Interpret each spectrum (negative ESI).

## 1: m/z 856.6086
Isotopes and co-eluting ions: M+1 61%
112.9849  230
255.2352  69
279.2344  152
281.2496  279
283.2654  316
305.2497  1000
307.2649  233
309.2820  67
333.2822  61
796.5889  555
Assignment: Lipid: PC 38:3 (C46H86NO8P, [M+HCOO]-). RT = 680 s Energy setting: 25.
Peak assignments: m/z 279.2344 C18H31O2- | m/z 281.2496 C18H33O2- | m/z 283.2654 C18H35O2- | m/z 305.2497 C20H33O2- | m/z 307.2649 C20H35O2- | m/z 796.5889 C45H83NO8P- (C2H4O2 lost)

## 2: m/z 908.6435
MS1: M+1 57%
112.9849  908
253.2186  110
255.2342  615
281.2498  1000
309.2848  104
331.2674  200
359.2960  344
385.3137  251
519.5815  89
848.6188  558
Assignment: PC 42:5, C50H90NO8P, [M+HCOO]-; phosphatidylcholine by its class-specific fragments. RT = 681 s Energy setting: 25.
Peak assignments: m/z 253.2186 C16H29O2- | m/z 255.2342 C16H31O2- | m/z 281.2498 C18H33O2- | m/z 359.2960 C24H39O2- | m/z 385.3137 C26H41O2- | m/z 848.6188 C49H87NO8P- (C2H4O2 lost)

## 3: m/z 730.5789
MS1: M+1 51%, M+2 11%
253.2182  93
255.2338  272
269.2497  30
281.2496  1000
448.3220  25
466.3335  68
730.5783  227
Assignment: [M-H]- of PE O-36:1, C41H82NO7P. Estimated probability 0.96. RT = 681 s Energy setting: 25.
Peak assignments: m/z 253.2182 C16H29O2- | m/z 255.2338 C16H31O2- | m/z 281.2496 C18H33O2- | m/z 730.5783 C41H81NO7P- (precursor)

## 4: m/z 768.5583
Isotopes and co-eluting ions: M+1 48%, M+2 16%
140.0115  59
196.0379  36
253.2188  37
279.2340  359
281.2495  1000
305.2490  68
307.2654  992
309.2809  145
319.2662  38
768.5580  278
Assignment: Head-group and chain ions give phosphatidylethanolamine: PE 18:1_20:2, C43H80NO8P, [M-H]-. RT = 676 s Energy setting: 25.
Peak assignments: m/z 140.0115 C2H7NO4P- | m/z 279.2340 C18H31O2- | m/z 281.2495 C18H33O2- | m/z 305.2490 C20H33O2- | m/z 307.2654 C20H35O2- | m/z 309.2809 C20H37O2- | m/z 768.5580 C43H79NO8P- (precursor)

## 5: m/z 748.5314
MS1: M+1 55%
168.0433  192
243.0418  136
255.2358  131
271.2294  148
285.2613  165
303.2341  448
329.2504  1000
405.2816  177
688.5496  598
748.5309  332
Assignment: C43H75NO7P-; most likely C43H76NO7P as [M-H]-. No structure assigned. Class: Glycerophospholipids. Estimated probability 0.95. RT = 677 s Energy setting: 25.
Peak assignments: m/z 168.0433 C4H11NO4P- | m/z 271.2294 C16H31O3- | m/z 303.2341 C20H31O2- | m/z 329.2504 C22H33O2- | m/z 405.2816 C28H37O2- | m/z 748.5309 C43H75NO7P- (precursor)

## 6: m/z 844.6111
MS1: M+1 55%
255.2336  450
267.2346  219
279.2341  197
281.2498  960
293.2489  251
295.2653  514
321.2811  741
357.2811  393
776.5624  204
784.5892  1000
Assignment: PC 37:2, C45H86NO8P, [M+HCOO]-; phosphatidylcholine by its class-specific fragments. RT = 681 s Energy setting: 25.
Peak assignments: m/z 255.2336 C16H31O2- | m/z 267.2346 C17H31O2- | m/z 279.2341 C18H31O2- | m/z 281.2498 C18H33O2- | m/z 293.2489 C19H33O2- | m/z 295.2653 C19H35O2- | m/z 321.2811 C21H37O2- | m/z 357.2811 C24H37O2- | m/z 776.5624 C45H79NO7P- (CH8O3 lost) | m/z 784.5892 C44H83NO8P- (C2H4O2 lost)

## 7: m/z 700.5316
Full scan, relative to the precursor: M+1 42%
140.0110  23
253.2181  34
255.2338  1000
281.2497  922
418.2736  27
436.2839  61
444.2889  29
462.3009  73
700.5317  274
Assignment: Ion formula C39H75NO7P-; adduct and structure open. Class: Glycerophospholipids. Estimated probability 1.00. RT = 681 s Energy setting: 25.
Peak assignments: m/z 255.2338 C16H31O2- | m/z 281.2497 C18H33O2- | m/z 436.2839 C21H43NO6P- | m/z 462.3009 C23H45NO6P- | m/z 700.5317 C39H75NO7P- (precursor)

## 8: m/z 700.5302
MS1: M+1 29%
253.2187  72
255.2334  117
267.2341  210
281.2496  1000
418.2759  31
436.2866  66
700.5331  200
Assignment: C39H75NO7P-; most likely C39H76NO7P as [M-H]-. No structure assigned. Class: Glycerophospholipids. Estimated probability 0.97. RT = 675 s Energy setting: 25.
Peak assignments: m/z 253.2187 C16H29O2- | m/z 255.2334 C16H31O2- | m/z 267.2341 C17H31O2- | m/z 281.2496 C18H33O2- | m/z 700.5331 C39H75NO7P- (precursor)

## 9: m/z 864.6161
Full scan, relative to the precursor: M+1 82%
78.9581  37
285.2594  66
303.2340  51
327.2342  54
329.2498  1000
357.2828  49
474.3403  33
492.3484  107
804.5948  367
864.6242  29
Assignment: C49H87NO9P-; most likely C48H86NO7P as [M+HCOO]-. No structure assigned. Class: Glycerophospholipids. Estimated probability 0.97. RT = 675 s Energy setting: 25.
Peak assignments: m/z 285.2594 C21H33- | m/z 303.2340 C20H31O2- | m/z 327.2342 C22H31O2- | m/z 329.2498 C22H33O2- | m/z 492.3484 C25H51NO6P- | m/z 804.5948 C47H83NO7P- (C2H4O2 lost) | m/z 864.6242 C49H87NO9P- (precursor)

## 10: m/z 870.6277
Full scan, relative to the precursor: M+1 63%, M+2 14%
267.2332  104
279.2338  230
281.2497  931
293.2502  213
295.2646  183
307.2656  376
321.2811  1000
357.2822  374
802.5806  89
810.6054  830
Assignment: phosphatidylcholine; PC 18:1_21:2; C47H88NO8P; [M+HCOO]-. RT = 680 s Energy setting: 25.
Peak assignments: m/z 267.2332 C17H31O2- | m/z 279.2338 C18H31O2- | m/z 281.2497 C18H33O2- | m/z 293.2502 C19H33O2- | m/z 295.2646 C19H35O2- | m/z 307.2656 C20H35O2- | m/z 321.2811 C21H37O2- | m/z 357.2822 C24H37O2- | m/z 802.5806 C47H81NO7P- (CH8O3 lost) | m/z 810.6054 C46H85NO8P- (C2H4O2 lost)

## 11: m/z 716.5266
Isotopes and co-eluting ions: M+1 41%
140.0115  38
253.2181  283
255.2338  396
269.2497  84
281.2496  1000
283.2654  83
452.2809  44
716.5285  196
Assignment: phosphatidylethanolamine; PE 16:0_18:1; C39H76NO8P; [M-H]-. RT = 676 s Energy setting: 25.
Peak assignments: m/z 253.2181 C16H29O2- | m/z 255.2338 C16H31O2- | m/z 269.2497 C17H33O2- | m/z 281.2496 C18H33O2- | m/z 283.2654 C18H35O2- | m/z 452.2809 C21H43NO7P- | m/z 716.5285 C39H75NO8P- (precursor)

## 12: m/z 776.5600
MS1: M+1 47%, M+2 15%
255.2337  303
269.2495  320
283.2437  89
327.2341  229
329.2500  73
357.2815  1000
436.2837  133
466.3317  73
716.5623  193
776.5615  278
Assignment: C45H79NO7P-; most likely C45H80NO7P as [M-H]-. No structure assigned. Class: Glycerophospholipids. Estimated probability 0.97. RT = 682 s Energy setting: 25.
Peak assignments: m/z 255.2337 C16H31O2- | m/z 269.2495 C17H33O2- | m/z 283.2437 C21H31- | m/z 327.2341 C22H31O2- | m/z 329.2500 C22H33O2- | m/z 357.2815 C24H37O2- | m/z 436.2837 C21H43NO6P- | m/z 466.3317 C23H49NO6P- | m/z 776.5615 C45H79NO7P- (precursor)

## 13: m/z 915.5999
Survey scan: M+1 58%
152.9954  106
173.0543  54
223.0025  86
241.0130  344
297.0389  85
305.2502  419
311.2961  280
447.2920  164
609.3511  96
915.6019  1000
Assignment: phosphatidylinositol; PI 20:0_20:3; C49H89O13P; [M-H]-. RT = 677 s Energy setting: 25.
Peak assignments: m/z 152.9954 C3H6O5P- | m/z 223.0025 C6H8O7P- | m/z 241.0130 C6H10O8P- | m/z 297.0389 C9H14O9P- | m/z 305.2502 C20H33O2- | m/z 311.2961 C20H39O2- | m/z 447.2920 C30H39O3- | m/z 915.6019 C49H88O13P- (precursor)

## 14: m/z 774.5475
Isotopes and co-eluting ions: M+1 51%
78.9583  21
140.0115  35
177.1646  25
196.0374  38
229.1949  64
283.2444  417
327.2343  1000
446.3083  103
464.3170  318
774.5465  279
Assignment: Ion formula C45H77NO7P-; adduct and structure open. Class: Glycerophospholipids. Estimated probability 1.00. RT = 675 s Energy setting: 25.
Peak assignments: m/z 283.2444 C21H31- | m/z 327.2343 C22H31O2- | m/z 774.5465 C45H77NO7P- (precursor)

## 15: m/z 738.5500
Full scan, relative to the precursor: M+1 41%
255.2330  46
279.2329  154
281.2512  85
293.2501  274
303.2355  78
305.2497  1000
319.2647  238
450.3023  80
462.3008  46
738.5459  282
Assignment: C42H77NO7P-; most likely C42H78NO7P as [M-H]-. No structure assigned. Class: Glycerophospholipids. Estimated probability 0.97. RT = 677 s Energy setting: 25.
Peak assignments: m/z 255.2330 C16H31O2- | m/z 279.2329 C18H31O2- | m/z 293.2501 C19H33O2- | m/z 305.2497 C20H33O2- | m/z 319.2647 C21H35O2- | m/z 462.3008 C23H45NO6P- | m/z 738.5459 C42H77NO7P- (precursor)

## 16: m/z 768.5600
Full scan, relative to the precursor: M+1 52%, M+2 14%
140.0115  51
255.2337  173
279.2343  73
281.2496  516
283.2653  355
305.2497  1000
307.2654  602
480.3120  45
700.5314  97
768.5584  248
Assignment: Lipid: PE 38:3 (C43H80NO8P, [M-H]-). Sum composition; the individual chains are not resolved. RT = 683 s Energy setting: 25.
Peak assignments: m/z 140.0115 C2H7NO4P- | m/z 255.2337 C16H31O2- | m/z 279.2343 C18H31O2- | m/z 281.2496 C18H33O2- | m/z 283.2653 C18H35O2- | m/z 305.2497 C20H33O2- | m/z 307.2654 C20H35O2- | m/z 480.3120 C23H47NO7P- | m/z 700.5314 C39H75NO7P- (C4H4O lost) | m/z 768.5584 C43H79NO8P- (precursor)

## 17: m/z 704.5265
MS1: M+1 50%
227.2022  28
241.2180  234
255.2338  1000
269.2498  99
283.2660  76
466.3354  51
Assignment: Lipid: PE 33:0 (C38H76NO8P, [M-H]-). RT = 681 s Energy setting: 25.
Peak assignments: m/z 241.2180 C15H29O2- | m/z 255.2338 C16H31O2- | m/z 269.2498 C17H33O2- | m/z 283.2660 C18H35O2-

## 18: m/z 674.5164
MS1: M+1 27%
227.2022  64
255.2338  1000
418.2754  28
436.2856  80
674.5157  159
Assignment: C37H73NO7P-; most likely C37H74NO7P as [M-H]-. No structure assigned. Estimated probability 0.95. RT = 679 s Energy setting: 25.
Peak assignments: m/z 227.2022 C14H27O2- | m/z 255.2338 C16H31O2- | m/z 436.2856 C21H43NO6P- | m/z 674.5157 C37H73NO7P- (precursor)

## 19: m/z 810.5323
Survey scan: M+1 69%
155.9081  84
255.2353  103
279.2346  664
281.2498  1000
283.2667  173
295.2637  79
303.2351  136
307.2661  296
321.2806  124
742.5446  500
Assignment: C44H77NO10P-; most likely C43H76NO8P as [M+HCOO]-. No structure assigned. Class: Glycerophospholipids. Estimated probability 0.96. RT = 677 s Energy setting: 25.
Peak assignments: m/z 279.2346 C18H31O2- | m/z 281.2498 C18H33O2- | m/z 307.2661 C20H35O2- | m/z 321.2806 C21H37O2-

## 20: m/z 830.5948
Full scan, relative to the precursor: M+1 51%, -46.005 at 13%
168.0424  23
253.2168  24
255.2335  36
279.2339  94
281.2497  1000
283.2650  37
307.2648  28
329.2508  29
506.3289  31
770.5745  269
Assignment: Fragments are those of a phosphatidylcholine. Mass fits PC 18:1_18:1, C44H84NO8P, as [M+HCOO]-. RT = 682 s Energy setting: 25.
Peak assignments: m/z 279.2339 C18H31O2- | m/z 281.2497 C18H33O2- | m/z 770.5745 C43H81NO8P- (C2H4O2 lost)

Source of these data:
Source: Homo sapiens
MS platform: ABI Sciex 6600 TripleTOF
Strain: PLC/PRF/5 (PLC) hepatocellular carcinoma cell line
Material: Cultured cells
Genotype: wild type
Sample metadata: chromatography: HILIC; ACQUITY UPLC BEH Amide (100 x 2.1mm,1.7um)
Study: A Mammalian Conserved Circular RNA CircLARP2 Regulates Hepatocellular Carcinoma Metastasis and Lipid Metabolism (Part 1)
